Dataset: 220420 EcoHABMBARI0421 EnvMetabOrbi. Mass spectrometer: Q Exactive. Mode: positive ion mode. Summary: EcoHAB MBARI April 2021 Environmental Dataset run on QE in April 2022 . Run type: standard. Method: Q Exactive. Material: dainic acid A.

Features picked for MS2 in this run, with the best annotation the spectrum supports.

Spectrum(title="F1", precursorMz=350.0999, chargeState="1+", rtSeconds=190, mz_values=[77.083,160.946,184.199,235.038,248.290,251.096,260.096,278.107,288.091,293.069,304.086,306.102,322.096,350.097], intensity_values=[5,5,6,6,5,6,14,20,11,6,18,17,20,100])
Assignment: Unknown.

Spectrum(title="F2", precursorMz=300.1443, chargeState="1+", rtSeconds=191, mz_values=[81.070,94.065,96.044,107.086,109.101,110.060,135.081,140.071,145.101,147.117,159.081,163.112,173.096,176.107,186.076,190.123,191.107,200.107,201.091,208.097,208.133,218.118,219.102,236.128,254.139,264.123,282.134,300.144], intensity_values=[3,3,3,4,7,3,5,3,6,6,4,4,9,4,4,14,4,5,7,6,11,22,4,100,19,12,18,20], annotation=["","","","C8H11+","C8H13+","","C9H11O+","","C11H13+","C11H15+","","","C12H13O+","C11H14NO+","","C12H16NO+","","C13H14NO+","C13H13O2+ loss of CH9NO4","C11H14NO3+ loss of C3H8O3","C12H18NO2+ loss of C2H4O4","C13H16NO2+ loss of CH6O4","","C13H18NO3+ loss of CH2O2 + H2O","C13H20NO4+ loss of CH2O2","C14H18NO4+ loss of 2 H2O","C14H20NO5+ loss of H2O","C14H22NO6+ (precursor)"])
Assignment: Ion C14H22NO6+, likely [M+H]+ of C14H21NO6; structure open.

Spectrum(title="F3", precursorMz=296.1495, chargeState="1+", rtSeconds=193, mz_values=[80.050,80.948,93.070,107.086,111.080,121.101,130.050,132.081,136.076,143.996,149.096,160.076,165.091,172.113,178.087,190.123,191.107,192.102,203.106,208.134,223.134,232.134,238.107,250.144,254.140,261.113,261.149,296.150], intensity_values=[2,3,3,2,3,5,2,6,2,2,11,7,9,4,3,3,6,10,2,7,2,6,2,25,4,2,2,100], annotation=["C5H6N+","","C7H9+","C8H11+","C7H11O+","C9H13+","C5H8NO3+","C9H10N+","C8H10NO+","","C10H13O+","C10H10NO+","C10H13O2+","C12H14N+","C10H12NO2+","C12H16NO+","C12H15O2+","C11H14NO2+","C13H15O2+ loss of C2H7NO3","C12H18NO2+ loss of C3H4O3","C13H19O3+ loss of C2H3NO2","C14H18NO2+ loss of CH2O2 + H2O","C12H16NO4+ loss of C3H6O","C14H20NO3+ loss of CH2O2","C13H20NO4+ loss of C2H2O","C15H17O4+ loss of H2O + NH3","","C15H22NO5+ (precursor)"])
Assignment: Ion C15H22NO5+, likely [M+H]+ of C15H21NO5; structure open.
